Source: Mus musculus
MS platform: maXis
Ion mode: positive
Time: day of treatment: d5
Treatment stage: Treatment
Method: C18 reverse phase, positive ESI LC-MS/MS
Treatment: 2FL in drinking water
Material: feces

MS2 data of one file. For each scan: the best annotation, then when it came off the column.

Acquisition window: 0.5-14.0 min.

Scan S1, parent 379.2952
93.071 26 C7H9+
95.084 28 C7H11+
119.085 37 C9H11+
123.079 21
133.101 25 C10H13+
143.084 21 C11H11+
147.079 28 C10H11O+
152.068 18
157.098 17 C7H13N2O2+
175.111 28 C12H15O+
177.129 18
203.180 19 C15H23+
245.188 19 C12H25N2O3+
255.177 20
344.259 32 C22H34NO2+
361.282 37 C22H37N2O2+
362.269 40 C22H36NO3+
379.295 100 C22H39N2O3+ precursor
ID: Best ion formula, uncertain: C22H39N2O3+. Estimated probability 0.82. Observed at 4.83 min.

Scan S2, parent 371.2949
93.069 47 C7H9+
95.085 43 C7H11+
107.085 83 C8H11+
119.086 58 C9H11+
121.100 67
133.100 100 C10H13+
135.117 63 C10H15+
145.101 44 C11H13+
147.116 68 C11H15+
149.133 61 C11H17+
159.116 69 C12H15+
161.133 97 C12H17+
175.149 48 C13H19+
211.146 51 C16H19+
215.180 54 C16H23+
229.158 47 C16H21O+
261.186 44 C17H25O2+
371.294 93 C25H39O2+ precursor
ID: Best ion formula, uncertain: C25H39O2+. Estimated probability 0.58. Observed at 6.97 min.

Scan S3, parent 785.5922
93.070 7 C7H9+
135.117 10 C10H15+
201.160 7
204.183 7
261.183 9 C17H25O2+
263.199 9 C17H27O2+
301.220 9
327.266 7 C23H35O+
339.267 12 C24H35O+
355.260 10 C24H35O2+
357.278 100 C24H37O2+
358.281 27
373.276 8 C24H37O3+
375.288 8 C24H39O3+
389.268 8 C24H37O4+
391.280 10
392.274 7
441.269 7
ID: Ion formula C48H81O8+; adduct and structure open. Estimated probability 0.98. Observed at 5.56 min.

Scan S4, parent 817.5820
123.079 4
159.117 10 C12H15+
161.133 4 C12H17+
173.133 5 C13H17+
175.149 4
181.120 4
193.121 4
319.242 5 C24H31+
337.254 11 C24H33O+
338.253 6
355.263 100 C24H35O2+
356.266 24
357.269 4
361.284 9
373.273 53 C24H37O3+
374.278 12
379.295 10
391.284 5 C24H39O4+
ID: Ion formula C48H81O10+; adduct and structure open. Likely class: Steroids and steroid derivatives. Estimated probability 1.00. Observed at 4.88 min.
Ranked candidates for C24H40O5 [2M+H]+: cholic acid, CC(CCC(=O)O)C1CCC2C3C(O)CC4CC(O)CCC4(C)C3CC(O)C12C: 0.30; something else: 0.70

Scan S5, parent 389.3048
107.084 61 C8H11+
119.084 30 C9H11+
135.117 66 C10H15+
147.117 60 C11H15+
149.131 40
159.114 43
161.132 54 C12H17+
163.151 31
165.092 57 C10H13O2+
175.148 48 C13H19+
187.149 32 C14H19+
211.149 33 C16H19+
227.180 29 C17H23+
229.194 47 C17H25+
261.184 33 C17H25O2+
321.257 31 C24H33+
337.252 33 C24H33O+
371.295 100 C25H39O2+
ID: Ion formula C25H41O3+; adduct and structure open. Estimated probability 1.00. Observed at 7.03 min.

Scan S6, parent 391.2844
105.069 19 C8H9+
107.085 17 C8H11+
119.086 30 C9H11+
133.101 20 C10H13+
145.100 31 C11H13+
147.117 36 C11H15+
159.117 21 C12H15+
161.133 26 C12H17+
185.132 23 C14H17+
199.149 17 C15H19+
207.138 19 C13H19O2+
213.164 47 C16H21+
231.174 20 C16H23O+
245.153 17 C16H21O2+
247.170 18 C16H23O2+
337.251 17 C24H33O+
355.262 100 C24H35O2+
356.267 22
ID: Likely formula C24H38O4 ([M+H]+, ion C24H39O4+). Estimated probability 0.78. Observed at 5.25 min.
Ranked candidates: CC(CCC(=O)O)C1CCC2C3CC(=O)C4CC(O)CCC4(C)C3CCC12C as [M+H]+: 0.16; 3beta,7beta-Dihydroxychol-5-en-24-oic Acid, CC(CCC(=O)O)C1CCC2C3C(O)C=C4CC(O)CCC4(C)C3CCC12C as [M+H]+: 0.06; Muricholic acid, CC(CCC(=O)O)C1CCC2C3C(O)C(O)C4CC(O)CCC4(C)C3CCC12C as [M+H-H2O]+: 0.04; 12alpha-hydroxy-3-oxo-5beta-cholan-24-oate, CC(CCC(=O)O)C1CCC2C3CCC4CC(=O)CCC4(C)C3CC(O)C12C as [M+H]+: 0.04; something else: 0.70

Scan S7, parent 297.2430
81.069 19 C6H9+
91.055 33 C7H7+
93.070 55 C7H9+
95.085 100 C7H11+
105.069 62 C8H9+
107.086 62 C8H11+
109.101 51 C8H13+
110.105 21
119.086 23 C9H11+
121.100 50 C9H13+
131.085 38 C10H11+
133.103 20
135.117 36 C10H15+
145.102 28 C11H13+
161.132 27 C12H17+
173.132 20
261.221 24 C18H29O+
279.228 24
ID: Ion formula C18H33O3+; adduct and structure open. Estimated probability 0.99. Observed at 5.62 min.

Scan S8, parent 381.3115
133.100 16
135.081 33 C9H11O+
147.080 15 C10H11O+
149.095 25 C10H13O+
151.075 66 C9H11O2+
163.076 74 C10H11O2+
164.075 14
165.091 16 C10H13O2+
175.112 21 C12H15O+
177.091 17 C11H13O2+
247.205 28 C17H27O+
257.190 25
275.200 54
292.227 31 C18H30NO2+
346.275 100 C22H36NO2+
347.279 27
363.301 80 C22H39N2O2+
364.301 22
ID: Best ion formula, uncertain: C22H41N2O3+. Estimated probability 0.55. Observed at 5.17 min.
